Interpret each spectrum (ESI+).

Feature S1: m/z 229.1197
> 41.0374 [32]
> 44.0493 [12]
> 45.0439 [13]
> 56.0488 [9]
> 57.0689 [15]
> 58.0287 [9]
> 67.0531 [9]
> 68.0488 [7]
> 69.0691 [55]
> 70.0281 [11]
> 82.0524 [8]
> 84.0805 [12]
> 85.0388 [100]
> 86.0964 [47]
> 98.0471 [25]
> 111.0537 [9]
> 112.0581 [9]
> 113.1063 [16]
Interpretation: Likely formula C10H16N2O4 ([M+H]+, ion C10H17N2O4+). Likely class: Carboxylic acids and derivatives. Confidence 0.95. Eluted at 130 s.
Peak formulas, by exact mass: m/z 113.1063 C6H13N2+ loss of C4H4O4; m/z 111.0537 C5H7N2O+ loss of C5H10O3; m/z 86.0964 C5H12N+ loss of C5H5NO4; m/z 85.0388 C3H5N2O+ loss of C7H12O3; m/z 84.0805 C5H10N+ loss of C5H7NO4; m/z 70.0281 C3H4NO+ loss of C7H13NO3; m/z 69.0691 C5H9+ loss of C5H8N2O4; m/z 68.0488 C4H6N+ loss of C6H11NO4; m/z 67.0531 C5H7+ loss of C5H10N2O4; m/z 58.0287 C2H4NO+ loss of C8H13NO3; m/z 57.0689 C4H9+ loss of C6H8N2O4; m/z 56.0488 C3H6N+ loss of C7H11NO4; m/z 44.0493 C2H6N+ loss of C8H11NO4; m/z 41.0374 C3H5+ loss of C7H12N2O4
Candidates for C10H16N2O4 [M+H]+, with the chance of each: CC(C)CC1NC(=O)C(CC(=O)O)NC1=O (14%); something else (86%)

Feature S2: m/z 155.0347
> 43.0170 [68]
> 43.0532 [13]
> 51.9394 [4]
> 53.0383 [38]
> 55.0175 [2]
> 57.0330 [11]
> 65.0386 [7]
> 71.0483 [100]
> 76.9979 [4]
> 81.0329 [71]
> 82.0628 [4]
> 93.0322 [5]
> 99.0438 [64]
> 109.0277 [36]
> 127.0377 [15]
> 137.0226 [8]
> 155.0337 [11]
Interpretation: Likely formula C7H6O4 ([M+H]+, ion C7H7O4+). Confidence 0.99. Eluted at 131 s.
Peak formulas, by exact mass: m/z 155.0337 C7H7O4+ (precursor); m/z 137.0226 C7H5O3+ loss of H2O; m/z 127.0377 C6H7O3+ loss of CO; m/z 109.0277 C6H5O2+ loss of CH2O2; m/z 99.0438 C5H7O2+ loss of C2O2; m/z 93.0322 C6H5O+ loss of CH2O3; m/z 81.0329 C5H5O+ loss of C2H2O3; m/z 71.0483 C4H7O+ loss of C3O3; m/z 65.0386 C5H5+ loss of C2H2O4; m/z 57.0330 C3H5O+ loss of C4H2O3; m/z 53.0383 C4H5+ loss of C3H2O4; m/z 43.0170 C2H3O+ loss of C5H4O3
Candidates for C7H6O4 [M+H]+, with the chance of each: Terreic acid, CC1=C(O)C(=O)C2OC2C1=O (15%); patulin, O=C1C=C2C(=CCOC2O)O1 (8%); neopatulin, O=C1C=C2COC(O)C=C2O1 (4%); something else (73%)

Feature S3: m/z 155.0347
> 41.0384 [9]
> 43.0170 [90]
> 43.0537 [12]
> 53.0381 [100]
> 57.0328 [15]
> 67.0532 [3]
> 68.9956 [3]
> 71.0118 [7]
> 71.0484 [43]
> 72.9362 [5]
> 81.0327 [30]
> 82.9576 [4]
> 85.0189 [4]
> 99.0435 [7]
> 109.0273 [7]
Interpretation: Likely formula C7H6O4 ([M+H]+, ion C7H7O4+). Confidence 0.96. Eluted at 131 s.
Peak formulas, by exact mass: m/z 109.0273 C6H5O2+ loss of CH2O2; m/z 99.0435 C5H7O2+ loss of C2O2; m/z 81.0327 C5H5O+ loss of C2H2O3; m/z 71.0484 C4H7O+ loss of C3O3; m/z 71.0118 C3H3O2+ loss of C4H4O2; m/z 57.0328 C3H5O+ loss of C4H2O3; m/z 53.0381 C4H5+ loss of C3H2O4; m/z 43.0170 C2H3O+ loss of C5H4O3; m/z 41.0384 C3H5+ loss of C4H2O4
Candidates for C7H6O4 [M+H]+, with the chance of each: Terreic acid, CC1=C(O)C(=O)C2OC2C1=O (7%); patulin, O=C1C=C2C(=CCOC2O)O1 (5%); something else (88%)

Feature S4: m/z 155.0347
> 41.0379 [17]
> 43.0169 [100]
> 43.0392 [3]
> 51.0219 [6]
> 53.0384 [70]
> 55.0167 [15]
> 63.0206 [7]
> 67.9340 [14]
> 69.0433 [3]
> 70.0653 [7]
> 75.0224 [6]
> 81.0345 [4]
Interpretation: Likely formula C7H6O4 ([M+H]+, ion C7H7O4+). Confidence 0.96. Eluted at 131 s.
Peak formulas, by exact mass: m/z 81.0345 C5H5O+ loss of C2H2O3; m/z 55.0167 C3H3O+ loss of C4H4O3; m/z 53.0384 C4H5+ loss of C3H2O4; m/z 51.0219 C4H3+ loss of C3H4O4; m/z 43.0169 C2H3O+ loss of C5H4O3; m/z 41.0379 C3H5+ loss of C4H2O4
Candidates for C7H6O4 [M+H]+, with the chance of each: 3-methyl-4-oxopyran-2-carboxylic acid, Cc1c(C(=O)O)occc1=O (23%); Cc1occc(=O)c1C(=O)O (in silico) (9%); 2-acetyl-3-hydroxypyran-4-one, CC(=O)c1occc(=O)c1O (5%); something else (63%)

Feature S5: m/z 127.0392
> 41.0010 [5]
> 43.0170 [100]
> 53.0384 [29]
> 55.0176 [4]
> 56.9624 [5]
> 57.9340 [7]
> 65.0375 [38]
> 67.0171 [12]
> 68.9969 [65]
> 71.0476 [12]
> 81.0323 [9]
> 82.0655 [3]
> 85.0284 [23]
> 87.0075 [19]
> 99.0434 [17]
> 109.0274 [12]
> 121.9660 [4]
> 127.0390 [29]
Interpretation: The ion is C6H7O3+. Likely class: Pyrans. Confidence 0.99. Eluted at 132 s.
Peak formulas, by exact mass: m/z 127.0390 C6H7O3+ (precursor); m/z 109.0274 C6H5O2+ loss of H2O; m/z 99.0434 C5H7O2+ loss of CO; m/z 87.0075 C3H3O3+ loss of C3H4; m/z 85.0284 C4H5O2+ loss of C2H2O; m/z 81.0323 C5H5O+ loss of CH2O2; m/z 68.9969 C3HO2+ loss of C3H6O; m/z 67.0171 C4H3O+ loss of C2H4O2; m/z 65.0375 C5H5+ loss of CH2O3; m/z 55.0176 C3H3O+ loss of C3H4O2; m/z 53.0384 C4H5+ loss of C2H2O3; m/z 43.0170 C2H3O+ loss of C4H4O2; m/z 41.0010 C2HO+ loss of C4H6O2

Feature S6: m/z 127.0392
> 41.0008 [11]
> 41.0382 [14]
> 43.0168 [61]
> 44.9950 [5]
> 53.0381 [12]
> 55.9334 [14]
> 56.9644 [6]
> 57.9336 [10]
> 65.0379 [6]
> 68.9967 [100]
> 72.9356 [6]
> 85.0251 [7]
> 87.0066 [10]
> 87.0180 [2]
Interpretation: The ion is C6H7O3+. Confidence 0.99. Eluted at 132 s.
Peak formulas, by exact mass: m/z 87.0066 C3H3O3+ loss of C3H4; m/z 68.9967 C3HO2+ loss of C3H6O; m/z 65.0379 C5H5+ loss of CH2O3; m/z 53.0381 C4H5+ loss of C2H2O3; m/z 43.0168 C2H3O+ loss of C4H4O2; m/z 41.0382 C3H5+ loss of C3H2O3

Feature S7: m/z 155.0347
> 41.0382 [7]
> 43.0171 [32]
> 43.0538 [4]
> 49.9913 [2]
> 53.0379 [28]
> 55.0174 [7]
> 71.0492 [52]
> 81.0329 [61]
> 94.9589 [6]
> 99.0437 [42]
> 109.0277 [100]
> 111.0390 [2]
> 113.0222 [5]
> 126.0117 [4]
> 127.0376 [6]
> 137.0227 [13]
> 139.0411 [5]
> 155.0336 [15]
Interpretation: Likely formula C7H6O4 ([M+H]+, ion C7H7O4+). Likely class: Organooxygen compounds. Confidence 0.97. Eluted at 133 s.
Peak formulas, by exact mass: m/z 155.0336 C7H7O4+ (precursor); m/z 137.0227 C7H5O3+ loss of H2O; m/z 127.0376 C6H7O3+ loss of CO; m/z 113.0222 C5H5O3+ loss of C2H2O; m/z 109.0277 C6H5O2+ loss of CH2O2; m/z 99.0437 C5H7O2+ loss of C2O2; m/z 81.0329 C5H5O+ loss of C2H2O3; m/z 71.0492 C4H7O+ loss of C3O3; m/z 55.0174 C3H3O+ loss of C4H4O3; m/z 53.0379 C4H5+ loss of C3H2O4; m/z 43.0171 C2H3O+ loss of C5H4O3; m/z 41.0382 C3H5+ loss of C4H2O4
Candidates for C7H6O4 [M+H]+, with the chance of each: Terreic acid, CC1=C(O)C(=O)C2OC2C1=O (30%); 2,5,6-trihydroxycyclohepta-2,4,6-trien-1-one, O=c1cc(O)c(O)ccc1O (7%); patulin, O=C1C=C2C(=CCOC2O)O1 (4%); 3,5-dihydroxy-2-methylcyclohexa-2,5-diene-1,4-dione, CC1=C(O)C(=O)C(O)=CC1=O (4%); O=C1C=C(CO)C(=O)C2OC12 (3%); something else (52%)

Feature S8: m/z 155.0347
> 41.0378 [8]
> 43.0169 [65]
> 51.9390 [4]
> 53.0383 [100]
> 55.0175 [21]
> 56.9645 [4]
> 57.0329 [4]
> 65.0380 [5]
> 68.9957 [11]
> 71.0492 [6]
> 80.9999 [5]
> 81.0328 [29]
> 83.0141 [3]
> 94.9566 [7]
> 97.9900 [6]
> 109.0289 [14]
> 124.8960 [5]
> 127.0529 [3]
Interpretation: Likely formula C7H6O4 ([M+H]+, ion C7H7O4+). Confidence 0.94. Eluted at 133 s.
Peak formulas, by exact mass: m/z 109.0289 C6H5O2+ loss of CH2O2; m/z 81.0328 C5H5O+ loss of C2H2O3; m/z 71.0492 C4H7O+ loss of C3O3; m/z 68.9957 C3HO2+ loss of C4H6O2; m/z 65.0380 C5H5+ loss of C2H2O4; m/z 55.0175 C3H3O+ loss of C4H4O3; m/z 53.0383 C4H5+ loss of C3H2O4; m/z 43.0169 C2H3O+ loss of C5H4O3; m/z 41.0378 C3H5+ loss of C4H2O4
Candidates for C7H6O4 [M+H]+, with the chance of each: Terreic acid, CC1=C(O)C(=O)C2OC2C1=O (6%); patulin, O=C1C=C2C(=CCOC2O)O1 (5%); something else (89%)

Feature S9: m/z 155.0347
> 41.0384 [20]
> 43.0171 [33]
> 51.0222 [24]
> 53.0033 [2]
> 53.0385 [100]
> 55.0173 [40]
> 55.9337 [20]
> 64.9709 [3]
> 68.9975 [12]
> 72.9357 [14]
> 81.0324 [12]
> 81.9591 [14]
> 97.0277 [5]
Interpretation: Likely formula C7H6O4 ([M+H]+, ion C7H7O4+). Confidence 0.94. Eluted at 133 s.
Peak formulas, by exact mass: m/z 97.0277 C5H5O2+ loss of C2H2O2; m/z 81.0324 C5H5O+ loss of C2H2O3; m/z 68.9975 C3HO2+ loss of C4H6O2; m/z 55.0173 C3H3O+ loss of C4H4O3; m/z 53.0385 C4H5+ loss of C3H2O4; m/z 51.0222 C4H3+ loss of C3H4O4; m/z 43.0171 C2H3O+ loss of C5H4O3; m/z 41.0384 C3H5+ loss of C4H2O4
Candidates for C7H6O4 [M+H]+, with the chance of each: 3-methyl-4-oxopyran-2-carboxylic acid, Cc1c(C(=O)O)occc1=O (23%); Cc1occc(=O)c1C(=O)O (in silico) (9%); 2-acetyl-3-hydroxypyran-4-one, CC(=O)c1occc(=O)c1O (5%); something else (63%)

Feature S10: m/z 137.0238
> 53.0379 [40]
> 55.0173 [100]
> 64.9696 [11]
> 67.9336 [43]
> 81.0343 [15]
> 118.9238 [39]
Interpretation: The ion is C7H5O3+. Confidence 0.99. Eluted at 134 s.
Peak formulas, by exact mass: m/z 81.0343 C5H5O+ loss of C2O2; m/z 55.0173 C3H3O+ loss of C4H2O2; m/z 53.0379 C4H5+ loss of C3O3
Candidates for C7H4O3 [M+H]+, with the chance of each: 1,3-benzodioxol-2-one, O=c1oc2ccccc2o1 (7%); 3,8-dioxabicyclo[5.1.0]octa-1,4,6-triene-2-carbaldehyde, O=Cc1occcc2oc1-2 (5%); something else (88%)

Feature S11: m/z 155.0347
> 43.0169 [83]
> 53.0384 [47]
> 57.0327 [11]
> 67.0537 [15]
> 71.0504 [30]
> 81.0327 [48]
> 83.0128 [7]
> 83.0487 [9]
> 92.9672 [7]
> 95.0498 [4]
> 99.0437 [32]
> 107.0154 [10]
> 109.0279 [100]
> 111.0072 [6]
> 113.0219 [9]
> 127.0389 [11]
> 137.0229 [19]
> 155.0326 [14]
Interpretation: Likely formula C7H6O4 ([M+H]+, ion C7H7O4+). Likely class: Organooxygen compounds. Confidence 0.96. Eluted at 135 s.
Peak formulas, by exact mass: m/z 155.0326 C7H7O4+ (precursor); m/z 137.0229 C7H5O3+ loss of H2O; m/z 127.0389 C6H7O3+ loss of CO; m/z 113.0219 C5H5O3+ loss of C2H2O; m/z 111.0072 C5H3O3+ loss of C2H4O; m/z 109.0279 C6H5O2+ loss of CH2O2; m/z 99.0437 C5H7O2+ loss of C2O2; m/z 83.0487 C5H7O+ loss of C2O3; m/z 83.0128 C4H3O2+ loss of C3H4O2; m/z 81.0327 C5H5O+ loss of C2H2O3; m/z 67.0537 C5H7+ loss of C2O4; m/z 57.0327 C3H5O+ loss of C4H2O3; m/z 53.0384 C4H5+ loss of C3H2O4; m/z 43.0169 C2H3O+ loss of C5H4O3
Candidates for C7H6O4 [M+H]+, with the chance of each: Terreic acid, CC1=C(O)C(=O)C2OC2C1=O (30%); 2,5,6-trihydroxycyclohepta-2,4,6-trien-1-one, O=c1cc(O)c(O)ccc1O (7%); patulin, O=C1C=C2C(=CCOC2O)O1 (4%); 3,5-dihydroxy-2-methylcyclohexa-2,5-diene-1,4-dione, CC1=C(O)C(=O)C(O)=CC1=O (4%); O=C1C=C(CO)C(=O)C2OC12 (3%); something else (52%)

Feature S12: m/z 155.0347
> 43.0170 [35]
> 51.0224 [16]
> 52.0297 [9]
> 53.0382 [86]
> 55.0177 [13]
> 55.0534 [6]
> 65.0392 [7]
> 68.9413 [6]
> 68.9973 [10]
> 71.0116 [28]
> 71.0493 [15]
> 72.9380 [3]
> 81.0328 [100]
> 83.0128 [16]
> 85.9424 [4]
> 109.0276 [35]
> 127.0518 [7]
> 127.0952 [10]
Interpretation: Likely formula C7H6O4 ([M+H]+, ion C7H7O4+). Confidence 0.96. Eluted at 135 s.
Peak formulas, by exact mass: m/z 109.0276 C6H5O2+ loss of CH2O2; m/z 83.0128 C4H3O2+ loss of C3H4O2; m/z 81.0328 C5H5O+ loss of C2H2O3; m/z 71.0493 C4H7O+ loss of C3O3; m/z 71.0116 C3H3O2+ loss of C4H4O2; m/z 68.9973 C3HO2+ loss of C4H6O2; m/z 65.0392 C5H5+ loss of C2H2O4; m/z 55.0534 C4H7+ loss of C3O4; m/z 55.0177 C3H3O+ loss of C4H4O3; m/z 53.0382 C4H5+ loss of C3H2O4; m/z 51.0224 C4H3+ loss of C3H4O4; m/z 43.0170 C2H3O+ loss of C5H4O3
Candidates for C7H6O4 [M+H]+, with the chance of each: 2,5-dihydroxybenzoic acid, O=C(O)c1cc(O)ccc1O (12%); 2,3-Dihydroxybenzoic acid, O=C(O)c1cccc(O)c1O (12%); 2,4-Dihydroxybenzoic acid, O=C(O)c1ccc(O)cc1O (8%); 6-methyl-2-oxopyran-3-carboxylic acid, Cc1ccc(C(=O)O)c(=O)o1 (7%); 2,5,6-trihydroxycyclohepta-2,4,6-trien-1-one, O=c1cc(O)c(O)ccc1O (4%); something else (57%)

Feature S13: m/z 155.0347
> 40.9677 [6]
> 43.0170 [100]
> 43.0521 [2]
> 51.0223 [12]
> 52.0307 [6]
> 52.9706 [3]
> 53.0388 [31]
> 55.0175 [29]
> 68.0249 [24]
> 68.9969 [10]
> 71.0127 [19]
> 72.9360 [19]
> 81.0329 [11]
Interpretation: Likely formula C7H6O4 ([M+H]+, ion C7H7O4+). Confidence 0.95. Eluted at 136 s.
Peak formulas, by exact mass: m/z 81.0329 C5H5O+ loss of C2H2O3; m/z 71.0127 C3H3O2+ loss of C4H4O2; m/z 68.9969 C3HO2+ loss of C4H6O2; m/z 55.0175 C3H3O+ loss of C4H4O3; m/z 53.0388 C4H5+ loss of C3H2O4; m/z 51.0223 C4H3+ loss of C3H4O4; m/z 43.0170 C2H3O+ loss of C5H4O3
Candidates for C7H6O4 [M+H]+, with the chance of each: 3-methyl-4-oxopyran-2-carboxylic acid, Cc1c(C(=O)O)occc1=O (23%); Cc1occc(=O)c1C(=O)O (in silico) (9%); 2-acetyl-3-hydroxypyran-4-one, CC(=O)c1occc(=O)c1O (5%); something else (63%)

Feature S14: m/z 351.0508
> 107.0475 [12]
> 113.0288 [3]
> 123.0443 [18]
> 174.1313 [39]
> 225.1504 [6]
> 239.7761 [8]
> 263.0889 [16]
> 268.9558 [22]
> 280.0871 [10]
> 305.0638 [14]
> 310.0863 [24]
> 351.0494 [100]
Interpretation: Not annotated. Eluted at 139 s.

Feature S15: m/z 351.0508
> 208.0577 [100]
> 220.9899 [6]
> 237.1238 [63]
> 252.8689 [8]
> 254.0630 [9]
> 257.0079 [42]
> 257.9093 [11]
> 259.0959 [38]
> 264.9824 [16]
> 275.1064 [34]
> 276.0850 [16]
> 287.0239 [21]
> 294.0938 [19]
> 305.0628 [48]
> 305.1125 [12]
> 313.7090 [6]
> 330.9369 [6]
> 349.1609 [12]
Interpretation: No confident match or formula. Eluted at 139 s.

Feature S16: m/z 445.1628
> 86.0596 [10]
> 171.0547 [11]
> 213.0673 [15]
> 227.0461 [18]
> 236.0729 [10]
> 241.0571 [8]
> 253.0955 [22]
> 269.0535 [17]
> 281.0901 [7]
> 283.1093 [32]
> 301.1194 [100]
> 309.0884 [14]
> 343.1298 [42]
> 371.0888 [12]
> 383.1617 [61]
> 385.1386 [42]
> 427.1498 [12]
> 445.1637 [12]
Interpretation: Likely formula C17H30N2O8S ([M+Na]+, ion C17H30N2NaO8S+). This ion alone may not settle the call. Confidence 0.92. Eluted at 144 s.
Peak formulas, by exact mass: m/z 445.1637 C17H30N2NaO8S+ (precursor); m/z 427.1498 C17H28N2NaO7S+ loss of H2O; m/z 385.1386 C15H26N2NaO6S+ loss of C2H4O2; m/z 383.1617 C16H28N2NaO5S+ loss of CH2O3; m/z 371.0888 C13H20N2NaO7S+ loss of C4H10O; m/z 253.0955 C10H18N2NaO2S+ loss of C7H12O6; m/z 86.0596 C4H8NO+

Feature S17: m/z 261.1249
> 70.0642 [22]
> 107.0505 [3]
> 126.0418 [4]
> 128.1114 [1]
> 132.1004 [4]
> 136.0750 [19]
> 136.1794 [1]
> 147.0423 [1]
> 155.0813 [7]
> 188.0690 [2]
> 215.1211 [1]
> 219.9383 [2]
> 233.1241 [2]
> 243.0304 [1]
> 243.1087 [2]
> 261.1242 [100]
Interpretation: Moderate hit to cyclo(tyrosyl-prolyl), O=C1C(Cc2ccc(O)cc2)N=C(O)C2CCCN12; C14H16N2O3 as [M+H]+. The formula is firmer than the structure. Compound class: Organic acids and derivatives > Carboxylic acids and derivatives. Eluted at 145 s.
Peak formulas, by exact mass: m/z 261.1242 C14H17N2O3+ (precursor); m/z 155.0813 C7H11N2O2+ loss of C7H6O; m/z 147.0423 C9H7O2+ loss of C5H10N2O; m/z 136.0750 C8H10NO+ loss of C6H7NO2; m/z 70.0642 C4H8N+ loss of C10H9NO3

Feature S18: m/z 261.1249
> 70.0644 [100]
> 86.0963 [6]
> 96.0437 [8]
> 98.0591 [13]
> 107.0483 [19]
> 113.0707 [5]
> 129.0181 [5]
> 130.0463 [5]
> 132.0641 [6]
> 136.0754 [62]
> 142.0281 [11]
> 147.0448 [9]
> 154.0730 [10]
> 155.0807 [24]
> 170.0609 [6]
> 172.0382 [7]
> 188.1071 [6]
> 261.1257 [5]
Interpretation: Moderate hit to cyclo(tyrosyl-prolyl), O=C1C(Cc2ccc(O)cc2)N=C(O)C2CCCN12; C14H16N2O3 as [M+H]+. The formula is firmer than the structure. Eluted at 145 s.
Peak formulas, by exact mass: m/z 188.1071 C12H14NO+ loss of C2H3NO2; m/z 155.0807 C7H11N2O2+ loss of C7H6O; m/z 154.0730 C7H10N2O2+•; m/z 147.0448 C9H7O2+ loss of C5H10N2O; m/z 136.0754 C8H10NO+ loss of C6H7NO2; m/z 113.0707 C5H9N2O+ loss of C9H8O2; m/z 107.0483 C7H7O+ loss of C7H10N2O2; m/z 98.0591 C5H8NO+ loss of C9H9NO2; m/z 70.0644 C4H8N+ loss of C10H9NO3

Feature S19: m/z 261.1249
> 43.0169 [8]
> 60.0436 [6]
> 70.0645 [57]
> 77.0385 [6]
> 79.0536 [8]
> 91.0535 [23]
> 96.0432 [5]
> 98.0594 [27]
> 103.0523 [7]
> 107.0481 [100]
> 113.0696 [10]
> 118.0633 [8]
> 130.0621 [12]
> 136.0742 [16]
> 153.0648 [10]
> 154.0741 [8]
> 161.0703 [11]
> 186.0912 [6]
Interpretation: Tentative: cyclo(tyrosyl-prolyl) (C14H16N2O3, [M+H]+), O=C1C(Cc2ccc(O)cc2)N=C(O)C2CCCN12, or a close isomer. Eluted at 145 s.
Peak formulas, by exact mass: m/z 153.0648 C7H9N2O2+ loss of C7H8O; m/z 136.0742 C8H10NO+ loss of C6H7NO2; m/z 113.0696 C5H9N2O+ loss of C9H8O2; m/z 107.0481 C7H7O+ loss of C7H10N2O2; m/z 98.0594 C5H8NO+ loss of C9H9NO2; m/z 96.0432 C5H6NO+ loss of C9H11NO2; m/z 91.0535 C7H7+ loss of C7H10N2O3; m/z 79.0536 C6H7+ loss of C8H10N2O3; m/z 77.0385 C6H5+ loss of C8H12N2O3; m/z 70.0645 C4H8N+ loss of C10H9NO3

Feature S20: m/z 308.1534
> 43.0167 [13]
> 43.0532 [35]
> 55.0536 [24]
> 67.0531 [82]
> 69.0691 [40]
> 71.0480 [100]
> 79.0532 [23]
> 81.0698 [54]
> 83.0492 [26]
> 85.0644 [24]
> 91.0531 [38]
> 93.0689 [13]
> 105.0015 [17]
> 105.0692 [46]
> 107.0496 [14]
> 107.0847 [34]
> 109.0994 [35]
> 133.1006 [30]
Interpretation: Likely formula C13H25NO5S ([M+H]+, ion C13H26NO5S+). Likely class: Carboxylic acids and derivatives. Confidence 0.95. Eluted at 147 s.
Peak formulas, by exact mass: m/z 133.1006 C10H13+ loss of C3H13NO5S; m/z 107.0847 C8H11+; m/z 107.0496 C7H7O+; m/z 105.0692 C8H9+; m/z 93.0689 C7H9+; m/z 91.0531 C7H7+; m/z 85.0644 C5H9O+; m/z 83.0492 C5H7O+; m/z 81.0698 C6H9+; m/z 79.0532 C6H7+; m/z 71.0480 C4H7O+; m/z 69.0691 C5H9+; m/z 67.0531 C5H7+; m/z 55.0536 C4H7+; m/z 43.0532 C3H7+; m/z 43.0167 C2H3O+

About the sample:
The study covers: Aspergillus parvulus, Aspergillus christenseniae, Talaromyces islandicus, Penicillium cf. griseofulvum
Acquired on: 6545 Q-TOF LC/MS
Study: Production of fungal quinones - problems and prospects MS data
